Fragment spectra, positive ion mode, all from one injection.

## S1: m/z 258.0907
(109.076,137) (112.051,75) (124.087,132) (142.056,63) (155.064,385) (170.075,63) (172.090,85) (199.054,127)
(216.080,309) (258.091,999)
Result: Ion C10H16N3O3S+, likely [M+H]+ of C10H15N3O3S; structure open. Confidence 0.98. RT 55 s.
Peak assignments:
109.076 = C6H9N2+
112.051 = C4H6N3O+
124.087 = C6H10N3+
155.064 = C7H11N2S+
170.075 = C7H12N3S+ (loss of C3H4O3)
172.090 = C7H14N3S+ (loss of C3H2O3)
199.054 = C8H11N2O2S+ (loss of C2H5NO)
216.080 = C8H14N3O2S+ (loss of C2H2O)
258.091 = C10H16N3O3S+ precursor

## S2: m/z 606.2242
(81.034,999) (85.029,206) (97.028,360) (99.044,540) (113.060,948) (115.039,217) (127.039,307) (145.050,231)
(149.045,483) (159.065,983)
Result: Tentative composition C22H40NO18+. Confidence 0.89. RT 71 s.
Peak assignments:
81.034 = C5H5O+
85.029 = C4H5O2+
97.028 = C5H5O2+
99.044 = C5H7O2+
113.060 = C6H9O2+
115.039 = C5H7O3+
127.039 = C6H7O3+
145.050 = C6H9O4+
149.045 = C5H9O5+
159.065 = C7H11O4+

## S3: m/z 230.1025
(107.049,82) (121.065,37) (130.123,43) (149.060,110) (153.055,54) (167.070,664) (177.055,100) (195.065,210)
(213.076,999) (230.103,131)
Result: The ion is C10H16NO5+. Confidence 1.00. RT 135 s.
Peak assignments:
107.049 = C7H7O+
130.123 = C7H16NO+ (loss of C3O4)
149.060 = C9H9O2+ (loss of CH7NO3)
153.055 = C8H9O3+ (loss of C2H7NO2)
167.070 = C9H11O3+ (loss of CH5NO2)
177.055 = C10H9O3+ (loss of 2 H2O + NH3)
195.065 = C10H11O4+ (loss of H2O + NH3)
213.076 = C10H13O5+ (loss of NH3)
230.103 = C10H16NO5+ precursor

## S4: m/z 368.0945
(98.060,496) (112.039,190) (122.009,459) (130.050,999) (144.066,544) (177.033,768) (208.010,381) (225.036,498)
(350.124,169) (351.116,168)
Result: Ion C12H22N3O6S2+, likely [M+H]+ of C12H21N3O6S2; structure open. Class: Carboxylic acids and derivatives. Confidence 0.94. RT 142 s.
Candidates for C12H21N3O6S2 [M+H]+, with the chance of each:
CNC(CCC(=O)NC(CSSC)C(=O)NCC(=O)O)C(=O)O (in silico): 0.21
other: 0.79
Peak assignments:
98.060 = C5H8NO+
112.039 = C5H6NO2+
130.050 = C5H8NO3+
144.066 = C6H10NO3+
177.033 = C5H9N2O3S+
208.010 = C6H10NO3S2+
225.036 = C6H13N2O3S2+

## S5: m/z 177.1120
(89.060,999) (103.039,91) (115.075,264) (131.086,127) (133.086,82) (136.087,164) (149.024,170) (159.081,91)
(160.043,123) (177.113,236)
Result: The ion is C8H17O4+. Confidence 0.99. RT 156 s.
Peak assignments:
89.060 = C4H9O2+ (loss of C4H8O2)
103.039 = C4H7O3+ (loss of C4H10O)
115.075 = C6H11O2+ (loss of C2H6O2)
133.086 = C6H13O3+ (loss of C2H4O)
177.113 = C8H17O4+ precursor

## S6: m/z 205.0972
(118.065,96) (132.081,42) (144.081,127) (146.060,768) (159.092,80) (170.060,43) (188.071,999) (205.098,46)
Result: [M+H]+ of Tryptophan (C11H12N2O2); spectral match. NC(Cc1c[nH]c2ccccc12)C(=O)O Could also be O=C(O)CNCc1c[nH]c2ccccc12. Belongs to Indoles and derivatives. RT 165 s.
Peak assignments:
118.065 = C8H8N+ (loss of C3H5NO2)
132.081 = C9H10N+ (loss of C2H3NO2)
144.081 = C10H10N+ (loss of CH3NO2)
146.060 = C9H8NO+ (loss of C2H5NO)
159.092 = C10H11N2+ (loss of CH2O2)
170.060 = C11H8NO+ (loss of H2O + NH3)
188.071 = C11H10NO2+ (loss of NH3)
205.098 = C11H13N2O2+ precursor

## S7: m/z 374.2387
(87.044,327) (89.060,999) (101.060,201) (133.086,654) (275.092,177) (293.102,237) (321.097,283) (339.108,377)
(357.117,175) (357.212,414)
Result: Ion C15H36NO9+, likely [M+NH4]+ of C15H32O9; structure open. Confidence 0.96. RT 187 s.
Peak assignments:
87.044 = C4H7O2+
89.060 = C4H9O2+
101.060 = C5H9O2+
133.086 = C6H13O3+
357.212 = C15H33O9+ (loss of NH3)

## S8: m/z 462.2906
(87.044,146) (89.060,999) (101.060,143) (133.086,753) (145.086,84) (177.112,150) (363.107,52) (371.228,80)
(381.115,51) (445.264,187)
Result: Ion C19H44NO11+, likely [M+NH4]+ of C19H40O11; structure open. Confidence 0.98. RT 219 s.
Peak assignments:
87.044 = C4H7O2+
89.060 = C4H9O2+
101.060 = C5H9O2+
133.086 = C6H13O3+
145.086 = C7H13O3+
177.112 = C8H17O4+
371.228 = C16H35O9+ (loss of C3H9NO2)
445.264 = C19H41O11+ (loss of NH3)

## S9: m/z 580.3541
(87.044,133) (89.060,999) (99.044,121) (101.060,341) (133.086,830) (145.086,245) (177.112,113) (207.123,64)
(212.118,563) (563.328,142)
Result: Ion C24H54NO14+, likely [M+NH4]+ of C24H50O14; structure open. Confidence 0.96. RT 232 s.
Candidates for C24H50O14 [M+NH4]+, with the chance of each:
OCCOCCOCCOCCOCC(O)COCCOCC(O)COCCOCCOCCOCCO (in silico): 0.12
other: 0.88
Peak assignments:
87.044 = C4H7O2+
89.060 = C4H9O2+
99.044 = C5H7O2+
101.060 = C5H9O2+
133.086 = C6H13O3+
145.086 = C7H13O3+
177.112 = C8H17O4+
207.123 = C9H19O5+
563.328 = C24H51O14+ (loss of NH3)

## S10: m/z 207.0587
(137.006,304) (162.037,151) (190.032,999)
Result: The ion is C10H11N2OS+. Confidence 1.00. RT 234 s.
Peak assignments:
137.006 = C7H5OS+ (loss of C3H6N2)
162.037 = C9H8NS+ (loss of CH3NO)
190.032 = C10H8NOS+ (loss of NH3)

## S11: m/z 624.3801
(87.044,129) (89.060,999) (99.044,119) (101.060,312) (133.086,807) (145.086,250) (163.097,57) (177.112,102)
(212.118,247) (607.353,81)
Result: Ion C26H58NO15+, likely [M+NH4]+ of C26H54O15; structure open. Confidence 0.96. RT 240 s.
Peak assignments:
87.044 = C4H7O2+
89.060 = C4H9O2+
99.044 = C5H7O2+
101.060 = C5H9O2+
133.086 = C6H13O3+
145.086 = C7H13O3+
163.097 = C7H15O4+
177.112 = C8H17O4+
607.353 = C26H55O15+ (loss of NH3)

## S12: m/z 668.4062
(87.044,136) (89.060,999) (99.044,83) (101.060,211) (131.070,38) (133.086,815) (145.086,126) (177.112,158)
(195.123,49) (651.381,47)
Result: Ion C28H62NO16+, likely [M+NH4]+ of C28H58O16; structure open. Confidence 0.96. RT 254 s.
Peak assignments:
87.044 = C4H7O2+
89.060 = C4H9O2+
99.044 = C5H7O2+
101.060 = C5H9O2+
133.086 = C6H13O3+
145.086 = C7H13O3+
177.112 = C8H17O4+
195.123 = C8H19O5+
651.381 = C28H59O16+ (loss of NH3)

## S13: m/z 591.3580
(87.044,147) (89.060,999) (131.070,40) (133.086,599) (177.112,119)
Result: Putatively HO-PEG13-OH (C26H54O14, [M+H]+): OCCOCCOCCOCCOCCOCCOCCOCCOCCOCCOCCOCCOCCO. RT 279 s.
Peak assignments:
87.044 = C4H7O2+
89.060 = C4H9O2+ (*CCOCCO)
131.070 = C6H11O3+
133.086 = C6H13O3+ (*CCOCCOCCO)
177.112 = C8H17O4+ (*CCOCCOCCOCCO)

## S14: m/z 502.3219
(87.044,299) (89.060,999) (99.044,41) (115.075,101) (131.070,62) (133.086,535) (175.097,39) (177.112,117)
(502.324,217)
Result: The ion is C22H48NO11+. Confidence 1.00. RT 302 s.
Candidates, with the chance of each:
NCCOCCOCCOCCOCCOCCOCCOCCOCCOCCOCCO as [M+H]+: 0.14
C=COCCOCCOCCOCCOCCOCCOCCOCCOCCOCCO as [M+NH4]+: 0.14
1,4,7,10,13,16,19,22,25,28,31-undecaoxacyclotritriacontane, C1COCCOCCOCCOCCOCCOCCOCCOCCOCCOCCO1 as [M+NH4]+: 0.06
CC(C)(C)OC(=O)COCCOCCOCCOCCOCCOCCOCCOCCO as [M+NH4]+: 0.03
other: 0.63
Peak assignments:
87.044 = C4H7O2+
89.060 = C4H9O2+
99.044 = C5H7O2+
115.075 = C6H11O2+
131.070 = C6H11O3+
133.086 = C6H13O3+
177.112 = C8H17O4+
502.324 = C22H48NO11+ precursor

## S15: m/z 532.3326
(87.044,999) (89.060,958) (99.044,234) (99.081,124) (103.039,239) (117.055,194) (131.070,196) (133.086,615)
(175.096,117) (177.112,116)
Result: Ion C23H50NO12+, likely [M+NH4]+ of C23H46O12; structure open. Confidence 0.95. RT 316 s.
Peak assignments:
87.044 = C4H7O2+
89.060 = C4H9O2+
99.044 = C5H7O2+
99.081 = C6H11O+
103.039 = C4H7O3+
117.055 = C5H9O3+
131.070 = C6H11O3+
133.086 = C6H13O3+
175.096 = C8H15O4+
177.112 = C8H17O4+

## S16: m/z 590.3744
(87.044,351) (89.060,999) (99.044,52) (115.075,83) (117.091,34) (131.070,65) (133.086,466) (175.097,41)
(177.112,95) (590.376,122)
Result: Ion C26H56NO13+, likely [M+NH4]+ of C26H52O13; structure open. Class: Organooxygen compounds. Confidence 0.98. RT 321 s.
Candidates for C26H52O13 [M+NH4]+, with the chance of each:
C=COCCOCCOCCOCCOCCOCCOCCOCCOCCOCCOCCOCCO: 0.25
C=CCOCC(O)COCCOCCOCCOCCOCCOCCOCCOCCOCCOCCO: 0.04
other: 0.71
Peak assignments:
87.044 = C4H7O2+
89.060 = C4H9O2+
99.044 = C5H7O2+
115.075 = C6H11O2+
131.070 = C6H11O3+
133.086 = C6H13O3+
175.097 = C8H15O4+
177.112 = C8H17O4+
590.376 = C26H56NO13+ precursor

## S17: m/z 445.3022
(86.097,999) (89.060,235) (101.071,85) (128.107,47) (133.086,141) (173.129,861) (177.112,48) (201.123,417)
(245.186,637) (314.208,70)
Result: Ion C21H41N4O6+, likely [M+H]+ of C21H40N4O6; structure open. Confidence 0.97. RT 330 s.
Peak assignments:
86.097 = C5H12N+
101.071 = C4H9N2O+
128.107 = C7H14NO+
173.129 = C8H17N2O2+
201.123 = C9H17N2O3+
245.186 = C12H25N2O3+
314.208 = C15H28N3O4+

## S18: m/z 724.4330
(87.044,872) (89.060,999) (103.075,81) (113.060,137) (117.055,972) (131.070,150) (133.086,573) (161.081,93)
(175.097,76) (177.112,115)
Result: Ion C31H66NO17+, likely [M+NH4]+ of C31H62O17; structure open. Class: Carboxylic acids and derivatives. Confidence 0.94. RT 334 s.
Candidates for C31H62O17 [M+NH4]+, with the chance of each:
COC(=O)COCCOCCOCCOCCOCCOCCOCCOCCOCCOCCOCCOCCOCCOCCO: 0.44
O=C(O)CCOCCOCCOCCOCCOCCOCCOCCOCCOCCOCCOCCOCCOCCOCCO: 0.09
other: 0.47
Peak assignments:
87.044 = C4H7O2+
89.060 = C4H9O2+
103.075 = C5H11O2+
113.060 = C6H9O2+
117.055 = C5H9O3+
131.070 = C6H11O3+
133.086 = C6H13O3+
161.081 = C7H13O4+
175.097 = C8H15O4+
177.112 = C8H17O4+

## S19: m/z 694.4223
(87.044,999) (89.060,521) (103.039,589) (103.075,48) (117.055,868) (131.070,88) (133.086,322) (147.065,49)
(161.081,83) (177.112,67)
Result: Ion C30H64NO16+, likely [M+NH4]+ of C30H60O16; structure open. Confidence 0.95. RT 335 s.
Candidates, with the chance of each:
COCCOCCOCCOCCOCCOCCOCCOCCOCCOCCOCCOCCOCCOCC(=O)OC as [M+NH4]+: 0.16
COC(=O)CCOCCOCCOCCOCCOCCOCCOCCOCCOCCOCCOCCOCCOCCO as [M+NH4]+ (in silico): 0.09
NOCCOCCOCCOCCOCCOCCOCCOCCOCCOCCOCCOCCOCCOCCOCCO as [M+H]+: 0.03
other: 0.72
Peak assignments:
87.044 = C4H7O2+
89.060 = C4H9O2+
103.039 = C4H7O3+
103.075 = C5H11O2+
117.055 = C5H9O3+
131.070 = C6H11O3+
133.086 = C6H13O3+
147.065 = C6H11O4+
161.081 = C7H13O4+
177.112 = C8H17O4+

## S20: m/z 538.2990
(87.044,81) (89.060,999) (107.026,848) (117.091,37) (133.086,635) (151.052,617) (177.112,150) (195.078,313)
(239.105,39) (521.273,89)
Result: Ion C22H49ClNO11+, likely [M+NH4]+ of C22H45ClO11; structure open. Class: Organooxygen compounds. Confidence 0.96. RT 340 s.
Candidates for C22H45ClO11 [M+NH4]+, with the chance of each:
OCCOCCOCCOCCOCCOCCOCCOCCOCCOCCOCCCl: 0.46
other: 0.54
Peak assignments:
87.044 = C4H7O2+
89.060 = C4H9O2+
107.026 = C4H8ClO+
133.086 = C6H13O3+
151.052 = C6H12ClO2+
177.112 = C8H17O4+
195.078 = C8H16ClO3+
521.273 = C22H46ClO11+ (loss of NH3)

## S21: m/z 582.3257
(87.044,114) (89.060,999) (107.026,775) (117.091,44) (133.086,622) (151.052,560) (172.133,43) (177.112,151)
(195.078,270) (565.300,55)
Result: Ion C24H53ClNO12+, likely [M+NH4]+ of C24H49ClO12; structure open. Class: Organooxygen compounds. Confidence 0.94. RT 351 s.
Candidates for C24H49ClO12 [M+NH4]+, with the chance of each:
OCCOCCOCCOCCOCCOCCOCCOCCOCCOCCOCCOCCCl: 0.47
other: 0.53
Peak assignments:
87.044 = C4H7O2+
89.060 = C4H9O2+
107.026 = C4H8ClO+
117.091 = C6H13O2+
133.086 = C6H13O3+
151.052 = C6H12ClO2+
172.133 = C9H18NO2+
177.112 = C8H17O4+
195.078 = C8H16ClO3+
565.300 = C24H50ClO12+ (loss of NH3)

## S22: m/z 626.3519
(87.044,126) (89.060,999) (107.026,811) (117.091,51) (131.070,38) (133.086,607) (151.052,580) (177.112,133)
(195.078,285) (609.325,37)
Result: Ion C26H57ClNO13+, likely [M+NH4]+ of C26H53ClO13; structure open. Class: Organooxygen compounds. Confidence 0.98. RT 356 s.
Candidates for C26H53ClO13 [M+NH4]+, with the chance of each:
OCCOCCOCCOCCOCCOCCOCCOCCOCCOCCOCCOCCOCCCl: 0.43
other: 0.57
Peak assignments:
87.044 = C4H7O2+
89.060 = C4H9O2+
107.026 = C4H8ClO+
117.091 = C6H13O2+
133.086 = C6H13O3+
151.052 = C6H12ClO2+
177.112 = C8H17O4+
195.078 = C8H16ClO3+

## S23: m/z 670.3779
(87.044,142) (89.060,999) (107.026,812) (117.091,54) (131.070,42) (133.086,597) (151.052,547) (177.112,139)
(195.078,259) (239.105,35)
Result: Ion C28H61ClNO14+, likely [M+NH4]+ of C28H57ClO14; structure open. Class: Organooxygen compounds. Confidence 0.97. RT 365 s.
Candidates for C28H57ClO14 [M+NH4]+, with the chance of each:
OCCOCCOCCOCCOCCOCCOCCOCCOCCOCCOCCOCCOCCOCCCl: 0.47
other: 0.53
Peak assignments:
87.044 = C4H7O2+
89.060 = C4H9O2+
107.026 = C4H8ClO+
117.091 = C6H13O2+
131.070 = C6H11O3+
133.086 = C6H13O3+
151.052 = C6H12ClO2+
177.112 = C8H17O4+
195.078 = C8H16ClO3+

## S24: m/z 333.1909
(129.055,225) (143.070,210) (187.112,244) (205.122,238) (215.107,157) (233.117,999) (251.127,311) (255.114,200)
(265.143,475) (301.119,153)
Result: Ion C16H29O7+, likely [M+H]+ of C16H28O7; structure open. Confidence 0.97. RT 368 s.
Peak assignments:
129.055 = C6H9O3+
143.070 = C7H11O3+
187.112 = C13H15O+
205.122 = C13H17O2+
215.107 = C14H15O2+
233.117 = C14H17O3+
251.127 = C14H19O4+ (loss of C2H10O3)
265.143 = C15H21O4+ (loss of CH8O3)

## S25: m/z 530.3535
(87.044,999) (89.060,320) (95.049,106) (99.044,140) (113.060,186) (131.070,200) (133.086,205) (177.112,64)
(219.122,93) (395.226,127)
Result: Ion C24H52NO11+, likely [M+NH4]+ of C24H48O11; structure open. Confidence 0.93. RT 381 s.
Peak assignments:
87.044 = C4H7O2+
89.060 = C4H9O2+
95.049 = C6H7O+
99.044 = C5H7O2+
113.060 = C6H9O2+
131.070 = C6H11O3+
133.086 = C6H13O3+
177.112 = C8H17O4+
219.122 = C10H19O5+

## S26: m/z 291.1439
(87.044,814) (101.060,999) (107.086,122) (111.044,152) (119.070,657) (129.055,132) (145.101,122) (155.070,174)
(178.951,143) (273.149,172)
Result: Ion C13H23O7+, likely [M+H]+ of C13H22O7; structure open. Confidence 0.94. RT 382 s.
Peak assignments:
87.044 = C4H7O2+
101.060 = C5H9O2+
107.086 = C8H11+
111.044 = C6H7O2+
119.070 = C5H11O3+
129.055 = C6H9O3+
145.101 = C11H13+
155.070 = C8H11O3+

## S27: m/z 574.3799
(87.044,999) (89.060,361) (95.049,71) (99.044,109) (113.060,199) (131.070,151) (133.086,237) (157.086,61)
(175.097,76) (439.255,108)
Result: Ion C26H56NO12+, likely [M+NH4]+ of C26H52O12; structure open. Confidence 0.96. RT 388 s.
Candidates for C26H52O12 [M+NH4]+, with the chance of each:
CCCCOCCOCCOCCOCCOCCOCCOCCOCCOCCOCCOC(C)=O: 0.11
other: 0.89
Peak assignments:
87.044 = C4H7O2+
89.060 = C4H9O2+
95.049 = C6H7O+
99.044 = C5H7O2+
113.060 = C6H9O2+
131.070 = C6H11O3+
133.086 = C6H13O3+
157.086 = C8H13O3+
175.097 = C8H15O4+

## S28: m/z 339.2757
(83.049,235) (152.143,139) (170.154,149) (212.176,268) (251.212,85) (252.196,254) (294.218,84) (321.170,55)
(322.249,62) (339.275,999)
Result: Ion C18H35N4O2+; neutral C18H34N4O2, RDBE 4; structure open. RT 389 s.
Peak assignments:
83.049 = C5H7O+
152.143 = C10H18N+
170.154 = C10H20NO+
212.176 = C11H22N3O+
251.212 = C15H27N2O+ (loss of C3H8N2O)
252.196 = C15H26NO2+ (loss of C3H9N3)
294.218 = C16H28N3O2+ (loss of C2H7N)
322.249 = C18H32N3O2+ (loss of NH3)
339.275 = C18H35N4O2+ precursor

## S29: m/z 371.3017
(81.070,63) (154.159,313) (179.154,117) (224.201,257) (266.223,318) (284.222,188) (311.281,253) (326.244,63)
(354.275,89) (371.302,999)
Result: The ion is C19H39N4O3+. Confidence 0.97. RT 400 s.
Peak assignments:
81.070 = C6H9+
154.159 = C10H20N+
179.154 = C11H19N2+
224.201 = C14H26NO+
266.223 = C15H28N3O+
284.222 = C16H30NO3+ (loss of C3H9N3)
311.281 = C17H35N4O+ (loss of C2H4O2)
326.244 = C17H32N3O3+ (loss of C2H7N)
354.275 = C19H36N3O3+ (loss of NH3)
371.302 = C19H39N4O3+ precursor

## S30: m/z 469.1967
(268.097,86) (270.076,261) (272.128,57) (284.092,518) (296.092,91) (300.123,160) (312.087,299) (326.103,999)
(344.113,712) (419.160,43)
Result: The ion is C25H29N2O7+. Confidence 0.94. RT 417 s.
Peak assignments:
268.097 = C16H14NO3+
270.076 = C15H12NO4+
272.128 = C16H18NO3+
284.092 = C16H14NO4+
296.092 = C17H14NO4+
300.123 = C17H18NO4+
312.087 = C17H14NO5+
326.103 = C18H16NO5+
344.113 = C18H18NO6+
419.160 = C24H23N2O5+ (loss of CH6O2)

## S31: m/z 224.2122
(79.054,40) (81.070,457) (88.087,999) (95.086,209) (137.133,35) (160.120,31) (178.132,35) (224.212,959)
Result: Ion C13H26N3+, likely [M+H]+ of C13H25N3; structure open. Confidence 0.91. RT 424 s.
Peak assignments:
81.070 = C6H9+
88.087 = C3H10N3+
95.086 = C7H11+
224.212 = C13H26N3+ precursor

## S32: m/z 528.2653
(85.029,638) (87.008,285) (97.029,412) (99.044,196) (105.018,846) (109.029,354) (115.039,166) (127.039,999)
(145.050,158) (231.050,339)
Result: Ion C22H42NO13+, likely [M+NH4]+ of C22H38O13; structure open. Confidence 0.99. RT 433 s.
Peak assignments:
85.029 = C4H5O2+
87.008 = C3H3O3+
97.029 = C5H5O2+
99.044 = C5H7O2+
105.018 = C3H5O4+
109.029 = C6H5O2+
115.039 = C5H7O3+
127.039 = C6H7O3+
145.050 = C6H9O4+
231.050 = C9H11O7+

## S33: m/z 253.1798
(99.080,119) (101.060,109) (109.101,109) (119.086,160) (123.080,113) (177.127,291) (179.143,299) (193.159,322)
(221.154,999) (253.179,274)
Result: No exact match. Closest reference: Methyl jasmonate, CCC=CCC1C(=O)CCC1CC(=O)OC ([M+H]+ 225.1485), shifted by +28.0313 (+C2H4). That gives C15H24O3 ([M+H]+). The formula is firmer than the structure. RT 437 s.
Peak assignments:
109.101 = C8H13+
119.086 = C9H11+
123.080 = C8H11O+
177.127 = C12H17O+ (loss of C3H8O2)
179.143 = C12H19O+ (loss of C3H6O2)
193.159 = C13H21O+ (loss of C2H4O2)
221.154 = C14H21O2+ (loss of CH4O)
253.179 = C15H25O3+ precursor

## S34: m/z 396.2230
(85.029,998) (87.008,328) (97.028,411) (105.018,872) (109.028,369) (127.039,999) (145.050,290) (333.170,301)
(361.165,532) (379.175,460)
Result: Ion C17H34NO9+, likely [M+NH4]+ of C17H30O9; structure open. Confidence 0.99. RT 439 s.
Peak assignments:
85.029 = C4H5O2+
87.008 = C3H3O3+
97.028 = C5H5O2+
105.018 = C3H5O4+
109.028 = C6H5O2+
127.039 = C6H7O3+
145.050 = C6H9O4+

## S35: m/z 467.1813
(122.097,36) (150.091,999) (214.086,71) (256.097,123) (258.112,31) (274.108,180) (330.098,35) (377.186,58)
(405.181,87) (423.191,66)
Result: Tentative composition C25H27N2O7+. Confidence 0.72. RT 445 s.
Peak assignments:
150.091 = C9H12NO+
214.086 = C13H12NO2+
256.097 = C15H14NO3+
274.108 = C15H16NO4+
377.186 = C23H25N2O3+ (loss of C2H2O4)
405.181 = C24H25N2O4+ (loss of CH2O3)
423.191 = C24H27N2O5+ (loss of CO2)

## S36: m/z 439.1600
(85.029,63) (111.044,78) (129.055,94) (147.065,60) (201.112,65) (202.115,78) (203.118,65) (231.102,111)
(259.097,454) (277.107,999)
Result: Ion C21H27O10+, likely [M+H]+ of C21H26O10; structure open. Confidence 0.99. RT 446 s.
Peak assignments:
85.029 = C4H5O2+
111.044 = C6H7O2+
129.055 = C6H9O3+
147.065 = C6H11O4+
201.112 = C10H17O4+
231.102 = C14H15O3+
259.097 = C15H15O4+
277.107 = C15H17O5+

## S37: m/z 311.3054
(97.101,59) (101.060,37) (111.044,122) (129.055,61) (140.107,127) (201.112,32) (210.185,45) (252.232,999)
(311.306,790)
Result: The ion is C19H39N2O+. Confidence 0.97. RT 450 s.
Peak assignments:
97.101 = C7H13+
140.107 = C8H14NO+
210.185 = C13H24NO+
252.232 = C16H30NO+ (loss of C3H9N)
311.306 = C19H39N2O+ precursor

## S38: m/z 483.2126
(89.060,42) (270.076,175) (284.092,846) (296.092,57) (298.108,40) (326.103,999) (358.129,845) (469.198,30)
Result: The ion is C26H31N2O7+. Confidence 0.99. RT 470 s.
Peak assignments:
270.076 = C15H12NO4+
284.092 = C16H14NO4+
296.092 = C17H14NO4+
326.103 = C18H16NO5+
358.129 = C19H20NO6+

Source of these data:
Source given for the study: environmental samples
Mass spectrometer: Q Exactive
Study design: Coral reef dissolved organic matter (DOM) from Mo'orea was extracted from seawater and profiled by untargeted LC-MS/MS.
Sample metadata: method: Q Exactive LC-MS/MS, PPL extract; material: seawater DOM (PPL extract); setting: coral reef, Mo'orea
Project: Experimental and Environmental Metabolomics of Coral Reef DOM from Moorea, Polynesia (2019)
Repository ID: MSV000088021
